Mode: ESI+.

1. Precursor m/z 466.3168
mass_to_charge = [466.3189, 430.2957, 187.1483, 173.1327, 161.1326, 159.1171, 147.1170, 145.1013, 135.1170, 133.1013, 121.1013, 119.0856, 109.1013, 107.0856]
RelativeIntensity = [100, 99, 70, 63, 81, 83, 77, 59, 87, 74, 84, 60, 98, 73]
annotation = ["precursor", "C26H40NO4+ loss of 2 H2O", "C14H19+", "C13H17+", "C12H17+", "C12H15+", "C11H15+", "", "C10H15+", "", "C9H13+", "C9H11+", "C8H13+", "C8H11+"]
-> Composition C26H44NO6+; not identified further. Retention 8.5 min.

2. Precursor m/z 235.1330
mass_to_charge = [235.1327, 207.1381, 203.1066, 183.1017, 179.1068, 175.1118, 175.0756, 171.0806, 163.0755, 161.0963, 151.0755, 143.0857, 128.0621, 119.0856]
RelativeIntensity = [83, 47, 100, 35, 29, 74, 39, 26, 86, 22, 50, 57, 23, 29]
annotation = ["precursor", "C13H19O2+ loss of CO", "C13H15O2+ loss of CH4O", "C10H15O3+ loss of C4H4", "C11H15O2+ loss of C3H4O", "C12H15O+ loss of C2H4O2", "C11H11O2+ loss of C3H8O", "C12H11O+ loss of C2H8O2", "C10H11O2+ loss of C4H8O", "C11H13O+ loss of C3H6O2", "C9H11O2+ loss of C5H8O", "C11H11+ loss of C3H8O3", "C10H8+•", "C9H11+ loss of C5H8O3"]
-> Composition C14H19O3+; not identified further. Retention 8.5 min.

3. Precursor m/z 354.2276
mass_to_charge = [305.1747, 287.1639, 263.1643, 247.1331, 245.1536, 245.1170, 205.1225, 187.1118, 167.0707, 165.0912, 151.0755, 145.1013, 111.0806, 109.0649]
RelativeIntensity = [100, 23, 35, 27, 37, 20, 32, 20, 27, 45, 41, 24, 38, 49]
annotation = ["C18H25O4+ loss of CH7NO", "C18H23O3+ loss of CH9NO2", "C16H23O3+ loss of C3H9NO2", "", "C16H21O2+ loss of C3H11NO3", "", "C13H17O2+ loss of C6H15NO3", "C13H15O+ loss of C6H17NO4", "C9H11O3+ loss of C10H21NO2", "C10H13O2+ loss of C9H19NO3", "C9H11O2+", "", "C7H11O+", "C7H9O+"]
-> Likely formula C19H28O5 ([M+NH4]+, ion C19H32NO5+). Retention 8.5 min.

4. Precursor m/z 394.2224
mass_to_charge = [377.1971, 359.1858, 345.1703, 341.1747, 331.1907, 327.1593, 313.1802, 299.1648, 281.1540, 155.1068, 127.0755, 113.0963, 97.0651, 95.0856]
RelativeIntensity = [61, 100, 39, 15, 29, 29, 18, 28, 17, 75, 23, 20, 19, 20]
annotation = ["C21H29O6+ loss of NH3", "C21H27O5+ loss of H2O + NH3", "C20H25O5+ loss of CH7NO", "C21H25O4+ loss of 2 H2O + NH3", "C20H27O4+ loss of CH5NO2", "C20H23O4+ loss of CH9NO2", "C20H25O3+ loss of CH7NO3", "C19H23O3+ loss of C2H9NO3", "C19H21O2+ loss of C2H11NO4", "C9H15O2+", "C7H11O2+", "C7H13O+", "C6H9O+", "C7H11+"]
-> Likely formula C21H28O6 ([M+NH4]+, ion C21H32NO6+). Retention 8.5 min.

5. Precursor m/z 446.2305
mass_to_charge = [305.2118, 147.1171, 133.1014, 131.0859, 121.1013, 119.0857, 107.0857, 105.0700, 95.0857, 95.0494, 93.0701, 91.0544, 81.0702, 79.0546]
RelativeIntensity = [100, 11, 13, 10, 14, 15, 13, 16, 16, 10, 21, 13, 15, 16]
annotation = ["C19H29O3+ loss of C2H8NO4P", "C11H15+", "", "C10H11+", "C9H13+", "C9H11+", "C8H11+", "C8H9+", "C7H11+", "C6H7O+", "C7H9+", "C7H7+", "C6H9+", "C6H7+"]
-> LPE 16:4, C21H36NO7P, [M+H]+; lysophosphatidylethanolamine by its class-specific fragments. Retention 8.5 min.

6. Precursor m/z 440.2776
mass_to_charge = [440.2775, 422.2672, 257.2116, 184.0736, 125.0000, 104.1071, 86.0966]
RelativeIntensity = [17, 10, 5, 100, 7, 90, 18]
annotation = ["precursor", "C20H41NO6P+ loss of H2O", "C15H29O3+ loss of C5H14NO4P", "C5H15NO4P+", "C2H6O4P+", "C5H14NO+", "C5H12N+"]
-> Lipid: LPC 12:0 (C20H42NO7P, [M+H]+). Retention 8.6 min.

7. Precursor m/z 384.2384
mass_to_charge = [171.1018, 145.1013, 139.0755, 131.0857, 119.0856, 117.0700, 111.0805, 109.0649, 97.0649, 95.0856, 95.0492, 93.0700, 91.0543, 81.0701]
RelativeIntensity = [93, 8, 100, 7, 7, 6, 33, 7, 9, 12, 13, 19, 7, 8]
annotation = ["C9H15O3+", "", "C8H11O2+", "C10H11+", "C9H11+", "C9H9+", "C7H11O+", "C7H9O+", "C6H9O+", "C7H11+", "C6H7O+", "C7H9+", "C7H7+", "C6H9+"]
-> Likely formula C20H30O6 ([M+NH4]+, ion C20H34NO6+). Retention 8.6 min.

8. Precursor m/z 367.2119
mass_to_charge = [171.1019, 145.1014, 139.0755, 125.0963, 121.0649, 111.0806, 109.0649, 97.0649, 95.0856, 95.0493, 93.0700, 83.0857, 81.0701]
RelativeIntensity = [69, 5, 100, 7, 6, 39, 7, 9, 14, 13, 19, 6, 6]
annotation = ["C9H15O3+ loss of C11H16O3", "", "C8H11O2+", "C8H13O+", "C8H9O+", "C7H11O+", "C7H9O+", "C6H9O+", "C7H11+", "C6H7O+", "C7H9+", "C6H11+", "C6H9+"]
-> Likely formula C20H30O6 ([M+H]+, ion C20H31O6+). Retention 8.6 min.

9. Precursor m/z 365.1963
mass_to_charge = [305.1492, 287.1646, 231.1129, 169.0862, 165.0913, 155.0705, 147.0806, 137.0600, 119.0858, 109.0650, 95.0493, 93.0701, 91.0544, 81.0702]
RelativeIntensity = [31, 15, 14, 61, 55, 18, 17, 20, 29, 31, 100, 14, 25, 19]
annotation = ["", "C18H23O3+ loss of C2H6O3", "", "C9H13O3+ loss of C11H16O3", "C10H13O2+", "C8H11O3+", "C10H11O+", "C8H9O2+", "C9H11+", "C7H9O+", "C6H7O+", "C7H9+", "C7H7+", "C6H9+"]
-> Composition C20H29O6+; not identified further. Retention 8.6 min.

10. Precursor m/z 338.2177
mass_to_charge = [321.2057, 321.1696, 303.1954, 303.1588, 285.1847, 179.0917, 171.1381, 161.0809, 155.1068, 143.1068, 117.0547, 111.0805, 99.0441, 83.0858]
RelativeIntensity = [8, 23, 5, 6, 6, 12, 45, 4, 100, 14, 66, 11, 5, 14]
annotation = ["", "", "", "", "", "C7H15O5+ loss of C8H17NO2", "C10H19O2+ loss of C5H13NO5", "C7H13O4+ loss of C8H19NO3", "C9H15O2+ loss of C6H17NO5", "C8H15O2+ loss of C7H17NO5", "C5H9O3+", "C7H11O+", "C5H7O2+", "C6H11+"]
-> Likely formula C15H28O7 ([M+NH4]+, ion C15H32NO7+). Retention 8.6 min.

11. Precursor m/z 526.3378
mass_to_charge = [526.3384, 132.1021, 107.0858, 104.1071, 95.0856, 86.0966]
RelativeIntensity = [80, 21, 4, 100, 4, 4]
annotation = ["precursor", "C6H14NO2+", "C8H11+", "C5H14NO+", "C7H11+", "C5H12N+"]
-> Composition C28H48NO8+; not identified further. Retention 8.6 min.

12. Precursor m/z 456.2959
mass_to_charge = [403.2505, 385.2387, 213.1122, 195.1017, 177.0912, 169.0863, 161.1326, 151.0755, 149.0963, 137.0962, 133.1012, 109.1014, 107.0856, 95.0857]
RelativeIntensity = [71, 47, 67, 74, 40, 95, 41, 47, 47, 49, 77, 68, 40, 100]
annotation = ["", "C24H33O4+ loss of H9NO3", "C11H17O4+", "C11H15O3+", "C11H13O2+", "C9H13O3+", "C12H17+", "C9H11O2+", "C10H13O+", "C9H13O+", "", "C8H13+", "C8H11+", "C7H11+"]
-> Likely formula C24H38O7 ([M+NH4]+, ion C24H42NO7+). Retention 8.6 min.

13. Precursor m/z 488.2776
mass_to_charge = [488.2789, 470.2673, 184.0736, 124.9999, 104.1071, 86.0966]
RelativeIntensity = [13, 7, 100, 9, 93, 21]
annotation = ["precursor", "C24H41NO6P+ loss of H2O", "C5H15NO4P+", "C2H6O4P+", "C5H14NO+", "C5H12N+"]
-> Fragments are those of a lysophosphatidylcholine. Mass fits LPC 16:4, C24H42NO7P, as [M+H]+. Retention 8.6 min.

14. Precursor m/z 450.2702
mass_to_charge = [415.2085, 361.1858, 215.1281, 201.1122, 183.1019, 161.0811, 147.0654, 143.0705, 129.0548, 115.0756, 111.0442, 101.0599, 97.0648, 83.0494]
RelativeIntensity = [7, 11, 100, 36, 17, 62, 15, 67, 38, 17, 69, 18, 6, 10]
annotation = ["", "C17H29O8+ loss of C4H11NO", "C11H19O4+", "C10H17O4+", "C10H15O3+", "C7H13O4+", "C6H11O4+", "C7H11O3+", "C6H9O3+", "C6H11O2+", "C6H7O2+", "C5H9O2+", "C6H9O+", "C5H7O+"]
-> Likely formula C21H36O9 ([M+NH4]+, ion C21H40NO9+). Retention 8.6 min.

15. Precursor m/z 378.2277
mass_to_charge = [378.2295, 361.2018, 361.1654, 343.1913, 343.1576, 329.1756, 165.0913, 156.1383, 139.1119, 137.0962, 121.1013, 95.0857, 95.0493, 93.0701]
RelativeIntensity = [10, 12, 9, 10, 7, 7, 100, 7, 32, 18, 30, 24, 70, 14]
annotation = ["precursor", "C21H29O5+ loss of NH3", "", "C21H27O4+ loss of H2O + NH3", "", "C20H25O4+ loss of CH7NO", "C10H13O2+", "C9H18NO+", "C9H15O+", "C9H13O+", "C9H13+", "C7H11+", "C6H7O+", "C7H9+"]
-> Composition C21H32NO5+; not identified further. Retention 8.6 min.

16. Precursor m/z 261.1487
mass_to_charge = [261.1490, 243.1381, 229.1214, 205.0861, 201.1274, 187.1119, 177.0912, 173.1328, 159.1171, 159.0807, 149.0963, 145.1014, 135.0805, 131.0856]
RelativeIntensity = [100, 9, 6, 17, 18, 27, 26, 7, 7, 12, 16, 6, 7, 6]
annotation = ["precursor", "C16H19O2+ loss of H2O", "", "C12H13O3+ loss of C4H8", "C14H17O+ loss of C2H4O2", "C13H15O+ loss of C3H6O2", "C11H13O2+ loss of C5H8O", "C13H17+ loss of C3H4O3", "C12H15+ loss of C4H6O3", "C11H11O+ loss of C5H10O2", "C10H13O+ loss of C6H8O2", "", "C9H11O+ loss of C7H10O2", "C10H11+ loss of C6H10O3"]
-> Composition C16H21O3+; not identified further. Retention 8.7 min.

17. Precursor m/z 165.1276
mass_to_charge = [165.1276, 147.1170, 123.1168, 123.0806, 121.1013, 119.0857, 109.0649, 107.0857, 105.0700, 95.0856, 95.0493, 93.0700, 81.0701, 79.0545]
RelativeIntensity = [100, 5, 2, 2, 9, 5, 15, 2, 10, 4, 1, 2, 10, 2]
annotation = ["precursor", "C11H15+ loss of H2O", "C9H15+ loss of C2H2O", "C8H11O+ loss of C3H6", "C9H13+ loss of C2H4O", "C9H11+ loss of C2H6O", "C7H9O+ loss of C4H8", "C8H11+ loss of C3H6O", "C8H9+ loss of C3H8O", "C7H11+ loss of C4H6O", "C6H7O+ loss of C5H10", "C7H9+ loss of C4H8O", "C6H9+ loss of C5H8O", "C6H7+ loss of C5H10O"]
-> Composition C11H17O+; not identified further. Retention 8.7 min.

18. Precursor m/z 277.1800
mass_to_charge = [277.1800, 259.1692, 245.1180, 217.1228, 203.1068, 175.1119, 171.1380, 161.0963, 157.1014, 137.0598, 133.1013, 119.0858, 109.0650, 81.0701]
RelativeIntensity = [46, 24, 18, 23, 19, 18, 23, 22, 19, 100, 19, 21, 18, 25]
annotation = ["precursor", "C17H23O2+ loss of H2O", "", "C14H17O2+ loss of C3H8O", "C13H15O2+ loss of C4H10O", "C12H15O+ loss of C5H10O2", "C10H19O2+ loss of C7H6O", "C11H13O+ loss of C6H12O2", "C12H13+ loss of C5H12O3", "C8H9O2+ loss of C9H16O", "", "C9H11+ loss of C8H14O3", "C7H9O+ loss of C10H16O2", "C6H9+ loss of C11H16O3"]
-> Composition C17H25O3+; not identified further. Retention 8.7 min.

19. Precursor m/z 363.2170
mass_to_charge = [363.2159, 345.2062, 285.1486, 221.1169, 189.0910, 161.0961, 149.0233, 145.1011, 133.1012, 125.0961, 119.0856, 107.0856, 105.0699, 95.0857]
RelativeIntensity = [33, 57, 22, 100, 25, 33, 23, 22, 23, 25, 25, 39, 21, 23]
annotation = ["precursor", "C21H29O4+ loss of H2O", "C18H21O3+ loss of C3H10O2", "C13H17O3+ loss of C8H14O2", "C12H13O2+ loss of C9H18O3", "C11H13O+", "C8H5O3+", "", "", "C8H13O+", "C9H11+", "C8H11+", "C8H9+", "C7H11+"]
-> Likely formula C21H30O5 ([M+H]+, ion C21H31O5+). Retention 8.8 min.

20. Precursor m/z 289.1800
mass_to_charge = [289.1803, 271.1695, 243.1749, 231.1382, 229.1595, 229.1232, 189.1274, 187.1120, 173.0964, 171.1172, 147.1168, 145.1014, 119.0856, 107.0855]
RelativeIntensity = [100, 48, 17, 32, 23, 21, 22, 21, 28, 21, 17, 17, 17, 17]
annotation = ["precursor", "C18H23O2+ loss of H2O", "C17H23O+ loss of CH2O2", "C15H19O2+ loss of C3H6O", "C16H21O+ loss of C2H4O2", "C15H17O2+ loss of C3H8O", "C13H17O+ loss of C5H8O2", "C13H15O+ loss of C5H10O2", "C12H13O+ loss of C6H12O2", "C13H15+ loss of C5H10O3", "C11H15+ loss of C7H10O3", "", "C9H11+ loss of C9H14O3", "C8H11+ loss of C10H14O3"]
-> Composition C18H25O3+; not identified further. Retention 8.8 min.

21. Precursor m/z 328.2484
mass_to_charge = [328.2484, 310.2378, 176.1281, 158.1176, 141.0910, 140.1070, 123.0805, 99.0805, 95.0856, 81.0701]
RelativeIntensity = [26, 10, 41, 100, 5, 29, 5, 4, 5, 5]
annotation = ["precursor", "C18H32NO3+ loss of H2O", "C8H18NO3+ loss of C10H16O", "C8H16NO2+ loss of C10H18O2", "", "C8H14NO+ loss of C10H20O3", "C8H11O+", "", "", ""]
-> Level 2: C18H33NO4 | [M+H]+ | CC(C)CC1NC(=O)CCCCCCCC(C)OC(=O)CC1O. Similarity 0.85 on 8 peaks. Retention 8.8 min.

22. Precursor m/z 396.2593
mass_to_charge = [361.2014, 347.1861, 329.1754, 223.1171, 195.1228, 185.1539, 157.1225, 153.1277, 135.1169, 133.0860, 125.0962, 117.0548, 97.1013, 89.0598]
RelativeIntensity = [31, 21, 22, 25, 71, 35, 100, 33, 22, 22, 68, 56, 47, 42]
annotation = ["", "", "", "C9H19O6+ loss of C9H19NO2", "C8H19O5+", "C11H21O2+", "C9H17O2+", "C10H17O+", "C10H15+", "", "C8H13O+", "C5H9O3+", "C7H13+", "C4H9O2+"]
-> Likely formula C18H34O8 ([M+NH4]+, ion C18H38NO8+). Retention 8.8 min.

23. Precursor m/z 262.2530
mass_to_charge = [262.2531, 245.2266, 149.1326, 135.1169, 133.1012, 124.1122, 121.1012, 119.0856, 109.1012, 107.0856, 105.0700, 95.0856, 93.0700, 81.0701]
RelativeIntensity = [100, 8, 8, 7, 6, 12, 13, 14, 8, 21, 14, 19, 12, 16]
annotation = ["precursor", "C18H29+ loss of NH3", "C11H17+ loss of C7H15N", "C10H15+ loss of C8H17N", "", "C8H14N+ loss of C10H18", "C9H13+ loss of C9H19N", "C9H11+ loss of C9H21N", "C8H13+ loss of C10H19N", "C8H11+ loss of C10H21N", "C8H9+ loss of C10H23N", "C7H11+ loss of C11H21N", "C7H9+ loss of C11H23N", "C6H9+ loss of C12H23N"]
-> Composition C18H32N+; not identified further. Retention 8.8 min.

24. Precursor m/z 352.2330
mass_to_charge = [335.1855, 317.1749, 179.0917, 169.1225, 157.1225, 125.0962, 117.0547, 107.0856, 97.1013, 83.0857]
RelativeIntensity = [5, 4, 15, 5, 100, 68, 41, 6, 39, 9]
annotation = ["", "", "C7H15O5+ loss of C9H19NO2", "C10H17O2+ loss of C6H17NO5", "C9H17O2+ loss of C7H17NO5", "C8H13O+", "C5H9O3+", "C8H11+", "C7H13+", "C6H11+"]
-> Likely formula C16H30O7 ([M+NH4]+, ion C16H34NO7+). Retention 8.8 min.

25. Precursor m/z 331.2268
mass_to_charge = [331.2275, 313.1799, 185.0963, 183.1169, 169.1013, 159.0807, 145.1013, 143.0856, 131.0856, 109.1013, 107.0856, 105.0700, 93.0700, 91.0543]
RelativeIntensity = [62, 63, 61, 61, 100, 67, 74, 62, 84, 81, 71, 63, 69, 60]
annotation = ["precursor", "", "C13H13O+ loss of C8H18O2", "C14H15+ loss of C7H16O3", "C13H13+ loss of C8H18O3", "C11H11O+ loss of C10H20O2", "", "C11H11+ loss of C10H20O3", "C10H11+", "C8H13+", "C8H11+", "C8H9+", "C7H9+", "C7H7+"]
-> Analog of dydrogesterone (CC(=O)C1CCC2C3C=CC4=CC(=O)CCC4(C)C3CCC12C); mass difference +18.0106, +H2O. (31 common, 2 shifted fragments) That gives C21H31O3+. The formula is firmer than the structure. Retention 8.8 min.

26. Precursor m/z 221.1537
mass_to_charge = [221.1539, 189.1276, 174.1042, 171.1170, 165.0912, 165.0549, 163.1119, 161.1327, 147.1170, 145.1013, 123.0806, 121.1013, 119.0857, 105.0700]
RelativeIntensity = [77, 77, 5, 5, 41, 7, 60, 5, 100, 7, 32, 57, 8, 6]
annotation = ["precursor", "C13H17O+ loss of CH4O", "", "C13H15+ loss of CH6O2", "C10H13O2+ loss of C4H8", "", "C11H15O+ loss of C3H6O", "C12H17+ loss of C2H4O2", "C11H15+ loss of C3H6O2", "", "C8H11O+ loss of C6H10O", "C9H13+ loss of C5H8O2", "C9H11+ loss of C5H10O2", "C8H9+ loss of C6H12O2"]
-> Composition C14H21O2+; not identified further. Retention 8.8 min.

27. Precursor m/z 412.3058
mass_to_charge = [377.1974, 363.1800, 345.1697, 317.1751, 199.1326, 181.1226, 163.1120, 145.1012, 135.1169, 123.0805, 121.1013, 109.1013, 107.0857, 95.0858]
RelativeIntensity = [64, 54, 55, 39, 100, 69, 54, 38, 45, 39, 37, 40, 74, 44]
annotation = ["", "", "", "", "C11H19O3+", "C11H17O2+", "C11H15O+", "", "C10H15+", "C8H11O+", "C9H13+", "C8H13+", "C8H11+", "C7H11+"]
-> Composition C23H42NO5+; not identified further. Retention 8.8 min.

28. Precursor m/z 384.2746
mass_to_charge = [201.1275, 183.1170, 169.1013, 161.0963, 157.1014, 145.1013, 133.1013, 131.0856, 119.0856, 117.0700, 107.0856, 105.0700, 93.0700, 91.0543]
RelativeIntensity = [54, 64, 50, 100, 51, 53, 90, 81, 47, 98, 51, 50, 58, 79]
annotation = ["C14H17O+ loss of C7H21NO4", "C14H15+", "C13H13+", "C11H13O+", "C12H13+", "", "", "C10H11+", "C9H11+", "C9H9+", "C8H11+", "C8H9+", "C7H9+", "C7H7+"]
-> Composition C21H38NO5+; not identified further. Retention 8.8 min.

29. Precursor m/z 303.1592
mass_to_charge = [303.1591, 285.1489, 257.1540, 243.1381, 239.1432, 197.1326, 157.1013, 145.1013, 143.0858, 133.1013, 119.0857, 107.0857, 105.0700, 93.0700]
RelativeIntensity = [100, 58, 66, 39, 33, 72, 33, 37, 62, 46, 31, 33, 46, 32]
annotation = ["precursor", "C18H21O3+ loss of H2O", "C17H21O2+ loss of CH2O2", "C16H19O2+ loss of C2H4O2", "C17H19O+ loss of CH2O2 + H2O", "C15H17+ loss of C3H6O4", "C12H13+ loss of C6H10O4", "", "C11H11+ loss of C7H12O4", "", "C9H11+ loss of C9H12O4", "C8H11+ loss of C10H12O4", "C8H9+ loss of C10H14O4", "C7H9+"]
-> Composition C18H23O4+; not identified further. Retention 8.8 min.

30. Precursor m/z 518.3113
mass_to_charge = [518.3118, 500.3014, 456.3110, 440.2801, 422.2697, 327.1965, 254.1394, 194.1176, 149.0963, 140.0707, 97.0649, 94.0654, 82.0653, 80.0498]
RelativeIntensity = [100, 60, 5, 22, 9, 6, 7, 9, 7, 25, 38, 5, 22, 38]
annotation = ["precursor", "C29H42NO6+ loss of H2O", "C28H42NO4+ loss of CH2O3", "C27H38NO4+ loss of C2H6O3", "C27H36NO3+ loss of C2H8O4", "C21H27O3+ loss of C8H17NO4", "C13H20NO4+", "C11H16NO2+", "C10H13O+", "C7H10NO2+", "C6H9O+", "C6H8N+", "C5H8N+", "C5H6N+"]
-> Composition C29H44NO7+; not identified further. Retention 8.9 min.

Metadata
Source given for the study: Ocean Environmental Samples
Instrument: Q Exactive
Sample metadata: method: Q Exactive
Project: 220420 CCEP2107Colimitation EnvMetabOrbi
